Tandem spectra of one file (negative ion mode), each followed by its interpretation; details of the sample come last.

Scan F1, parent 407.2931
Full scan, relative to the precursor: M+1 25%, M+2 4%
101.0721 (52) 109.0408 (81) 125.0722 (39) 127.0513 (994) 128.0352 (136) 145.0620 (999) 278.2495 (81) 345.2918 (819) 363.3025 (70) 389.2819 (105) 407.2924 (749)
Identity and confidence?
The ion is C23H39N2O4-. Estimated probability 1.00. RT = 2.5 min CE 30.
Fragment ions: 101.0721: C4H9N2O-; 109.0408: C5H5N2O-; 127.0513: C5H7N2O2-; 128.0352: C5H6NO3-; 145.0620: C5H9N2O3-; 278.2495: C18H32NO-; 345.2918: C22H37N2O- (loss of CH2O3); 363.3025: C22H39N2O2- (loss of CO2); 389.2819: C23H37N2O3- (loss of H2O); 407.2924: C23H39N2O4- precursor

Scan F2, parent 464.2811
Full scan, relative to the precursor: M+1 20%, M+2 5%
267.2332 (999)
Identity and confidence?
[M-H]- of LPE 17:1, C22H44NO7P (rule-based lipid annotation). RT = 2.6 min CE 30.
Fragment ions: 267.2332: C17H31O2-

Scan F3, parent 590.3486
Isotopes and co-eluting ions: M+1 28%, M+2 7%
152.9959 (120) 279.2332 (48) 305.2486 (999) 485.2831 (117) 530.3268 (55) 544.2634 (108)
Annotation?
Level 3: LPC 20:3 | C28H52NO7P | [M+HCOO]-. RT = 2.7 min CE 30.
Fragment ions: 152.9959: C3H6O5P-; 279.2332: C18H31O2-; 305.2486: C20H33O2-; 530.3268: C27H49NO7P- (loss of C2H4O2)

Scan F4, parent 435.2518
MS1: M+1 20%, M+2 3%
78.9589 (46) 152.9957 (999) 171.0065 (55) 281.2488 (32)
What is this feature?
[M-H]- of LPA 18:1, C21H41O7P; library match, given at the level the spectrum supports. RT = 3.1 min CE 30.
Fragment ions: 78.9589: O3P-; 152.9957: C3H6O5P-; 171.0065: C3H8O6P-; 281.2488: C18H33O2-

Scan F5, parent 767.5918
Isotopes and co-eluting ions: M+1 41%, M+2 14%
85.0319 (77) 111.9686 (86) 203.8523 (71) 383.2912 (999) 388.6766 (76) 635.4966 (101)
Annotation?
The ion is C42H79N4O8-. This ion alone may not settle the call. Estimated probability 0.96. RT = 3.2 min CE 30.
Fragment ions: 383.2912: C21H39N2O4-

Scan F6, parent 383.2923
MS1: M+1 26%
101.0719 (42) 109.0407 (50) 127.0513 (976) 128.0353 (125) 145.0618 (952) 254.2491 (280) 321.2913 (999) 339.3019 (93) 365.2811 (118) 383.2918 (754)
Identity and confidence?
The ion is C21H39N2O4-. Estimated probability 1.00. RT = 3.2 min CE 30.
Fragment ions: 101.0719: C4H9N2O-; 109.0407: C5H5N2O-; 127.0513: C5H7N2O2-; 128.0353: C5H6NO3-; 145.0618: C5H9N2O3-; 254.2491: C16H32NO-; 321.2913: C20H37N2O- (loss of CH2O3); 339.3019: C20H39N2O2- (loss of CO2); 365.2811: C21H37N2O3- (loss of H2O); 383.2918: C21H39N2O4- precursor

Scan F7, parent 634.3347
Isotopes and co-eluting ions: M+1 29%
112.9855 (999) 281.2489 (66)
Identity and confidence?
The ion is C28H54NNaO11P-. This ion alone may not settle the call. Estimated probability 0.96. RT = 3.3 min CE 30.
Fragment ions: 112.9855: C2H2NaO4-; 281.2489: C18H33O2-

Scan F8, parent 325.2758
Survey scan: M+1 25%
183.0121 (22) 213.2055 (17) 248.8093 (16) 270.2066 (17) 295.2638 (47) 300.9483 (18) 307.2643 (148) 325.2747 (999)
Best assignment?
The ion is C20H37O3-. Estimated probability 0.97. RT = 3.5 min CE 30.
Chance of each structure for C20H38O3 [M-H]-: 18-(oxiran-2-yl)octadecanoic acid, O=C(O)CCCCCCCCCCCCCCCCCC1CO1 (20%); none of these (80%)
Fragment ions: 295.2638: C19H35O2- (loss of CH2O); 307.2643: C20H35O2- (loss of H2O); 325.2747: C20H37O3- precursor

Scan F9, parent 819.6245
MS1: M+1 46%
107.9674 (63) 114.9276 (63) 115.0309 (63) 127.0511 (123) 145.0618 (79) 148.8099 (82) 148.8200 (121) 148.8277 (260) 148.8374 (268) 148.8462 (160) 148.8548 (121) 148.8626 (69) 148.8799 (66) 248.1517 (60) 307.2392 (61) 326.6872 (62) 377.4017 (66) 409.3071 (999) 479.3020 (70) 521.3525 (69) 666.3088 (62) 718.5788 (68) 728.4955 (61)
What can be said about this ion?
The ion is C46H83N4O8-. Class: Carboxylic acids and derivatives. This ion alone may not settle the call. Estimated probability 0.95. RT = 3.6 min CE 30.
Fragment ions: 127.0511: C5H7N2O2-; 145.0618: C5H9N2O3-; 248.1517: C11H22NO5-; 307.2392: C18H31N2O2-; 409.3071: C23H41N2O4-; 479.3020: C27H43O7-; 521.3525: C24H49N4O8-

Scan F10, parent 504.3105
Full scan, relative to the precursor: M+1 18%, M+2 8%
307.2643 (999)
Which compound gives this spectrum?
[M-H]- of LPE 20:2, C25H48NO7P (rule-based lipid annotation). RT = 3.7 min CE 30.
Fragment ions: 307.2643: C20H35O2-

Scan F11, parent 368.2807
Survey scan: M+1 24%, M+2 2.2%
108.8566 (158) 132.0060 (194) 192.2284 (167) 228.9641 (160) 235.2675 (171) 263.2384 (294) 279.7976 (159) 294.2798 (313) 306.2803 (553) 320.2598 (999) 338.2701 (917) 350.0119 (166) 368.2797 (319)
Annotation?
Likely formula C21H39NO4 ([M-H]-, ion C21H38NO4-). Estimated probability 0.94. RT = 4.0 min CE 30.
Fragment ions: 263.2384: C18H31O-; 294.2798: C19H36NO- (loss of C2H2O3); 306.2803: C20H36NO- (loss of CH2O3); 320.2598: C20H34NO2- (loss of CH4O2); 338.2701: C20H36NO3- (loss of CH2O); 368.2797: C21H38NO4- precursor

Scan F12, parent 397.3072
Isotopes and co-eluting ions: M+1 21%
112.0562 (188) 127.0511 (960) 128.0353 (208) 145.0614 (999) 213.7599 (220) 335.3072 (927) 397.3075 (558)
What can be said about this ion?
The ion is C22H41N2O4-. Class: Carboxylic acids and derivatives. Estimated probability 0.96. RT = 4.1 min CE 30.
Fragment ions: 127.0511: C5H7N2O2-; 128.0353: C5H6NO3-; 145.0614: C5H9N2O3-; 335.3072: C21H39N2O- (loss of CH2O3); 397.3075: C22H41N2O4- precursor

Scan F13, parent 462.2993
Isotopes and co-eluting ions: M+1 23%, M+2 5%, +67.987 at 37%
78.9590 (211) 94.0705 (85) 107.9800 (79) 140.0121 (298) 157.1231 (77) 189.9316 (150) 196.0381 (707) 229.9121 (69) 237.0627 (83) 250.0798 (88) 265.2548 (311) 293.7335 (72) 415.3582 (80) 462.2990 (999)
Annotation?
The ion is C23H45NO6P-. Class: Glycerophospholipids. Estimated probability 0.99. RT = 4.4 min CE 30.
Fragment ions: 78.9590: O3P-; 140.0121: C2H7NO4P-; 157.1231: C9H17O2-; 196.0381: C5H11NO5P-; 265.2548: C18H33O-; 462.2990: C23H45NO6P- precursor

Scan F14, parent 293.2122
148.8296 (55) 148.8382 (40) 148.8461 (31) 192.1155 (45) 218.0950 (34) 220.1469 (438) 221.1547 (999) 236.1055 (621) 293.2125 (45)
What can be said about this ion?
Likely formula C18H30O3 ([M-H]-, ion C18H29O3-). Estimated probability 0.96. RT = 4.6 min CE 30.
Fragment ions: 220.1469: C14H20O2-•; 221.1547: C14H21O2- (loss of C4H8O); 293.2125: C18H29O3- precursor

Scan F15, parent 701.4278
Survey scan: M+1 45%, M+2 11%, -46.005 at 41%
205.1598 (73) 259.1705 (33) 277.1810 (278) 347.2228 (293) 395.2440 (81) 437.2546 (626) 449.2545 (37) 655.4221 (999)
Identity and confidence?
The ion is C40H61O10-. Estimated probability 0.98. RT = 4.9 min CE 30.
Fragment ions: 205.1598: C14H21O-; 277.1810: C17H25O3-; 347.2228: C21H31O4-; 395.2440: C22H35O6-; 437.2546: C24H37O7-; 655.4221: C39H59O8- (loss of CH2O2)

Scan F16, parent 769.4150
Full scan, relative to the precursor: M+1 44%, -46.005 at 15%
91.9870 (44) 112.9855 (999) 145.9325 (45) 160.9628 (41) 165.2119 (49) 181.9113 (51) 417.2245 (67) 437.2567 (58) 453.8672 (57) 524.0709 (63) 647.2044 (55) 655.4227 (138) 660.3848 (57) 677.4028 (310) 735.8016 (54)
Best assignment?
The ion is C41H60F3O10-. Class: Benzene and substituted derivatives. This ion alone may not settle the call. Estimated probability 0.98. RT = 5.0 min CE 30.
Fragment ions: 112.9855: C2F3O2-

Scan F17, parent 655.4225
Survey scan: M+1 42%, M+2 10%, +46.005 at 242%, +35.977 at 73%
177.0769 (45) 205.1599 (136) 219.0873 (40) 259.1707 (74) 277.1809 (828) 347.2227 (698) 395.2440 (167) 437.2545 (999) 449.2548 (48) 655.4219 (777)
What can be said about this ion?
Likely formula C39H60O8 ([M-H]-, ion C39H59O8-). Class: Benzene and substituted derivatives. Estimated probability 1.00. RT = 5.0 min CE 30.
Chance of each structure for C39H60O8 [M-H]-: CC(C)(C)c1cc(CCC(=O)OCC(CO)(CO)COC(=O)CCc2cc(C(C)(C)C)c(O)c(C(C)(C)C)c2)cc(C(C)(C)C)c1O (55%); none of these (45%)
Fragment ions: 177.0769: C7H13O5-; 205.1599: C14H21O-; 219.0873: C9H15O6-; 259.1707: C17H23O2-; 277.1809: C17H25O3-; 347.2227: C21H31O4-; 395.2440: C22H35O6-; 437.2545: C24H37O7-; 449.2548: C25H37O7-; 655.4219: C39H59O8- precursor

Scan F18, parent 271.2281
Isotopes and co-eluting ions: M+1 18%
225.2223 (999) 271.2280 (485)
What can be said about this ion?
The ion is C16H31O3-. Class: Fatty Acyls. Estimated probability 1.00. RT = 5.0 min CE 30.
Fragment ions: 225.2223: C15H29O- (loss of CH2O2); 271.2280: C16H31O3- precursor

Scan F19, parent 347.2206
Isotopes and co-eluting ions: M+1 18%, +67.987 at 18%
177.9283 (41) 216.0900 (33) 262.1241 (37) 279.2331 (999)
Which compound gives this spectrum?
The ion is C19H32NaO4-. This ion alone may not settle the call. Estimated probability 0.94. RT = 5.9 min CE 30.
Fragment ions: 279.2331: C18H31O2- (loss of CHNaO2)

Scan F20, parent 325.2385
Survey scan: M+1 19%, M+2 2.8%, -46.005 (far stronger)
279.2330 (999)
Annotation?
The ion is C19H33O4-. Class: Fatty Acyls. Estimated probability 1.00. RT = 5.9 min CE 30.
Fragment ions: 279.2330: C18H31O2- (loss of CH2O2)

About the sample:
Organism or sample type: Helicoverpa armigera
Mass spectrometer: Thermo Fusion Tribrid Orbitrap
Preparation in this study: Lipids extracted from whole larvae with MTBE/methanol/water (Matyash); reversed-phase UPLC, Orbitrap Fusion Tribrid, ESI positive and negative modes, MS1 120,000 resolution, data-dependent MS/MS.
Medium: artificial diet
Time: late response (48 h)
Material: whole larvae
Treatment: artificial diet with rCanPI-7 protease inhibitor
Method: negative mode
Project: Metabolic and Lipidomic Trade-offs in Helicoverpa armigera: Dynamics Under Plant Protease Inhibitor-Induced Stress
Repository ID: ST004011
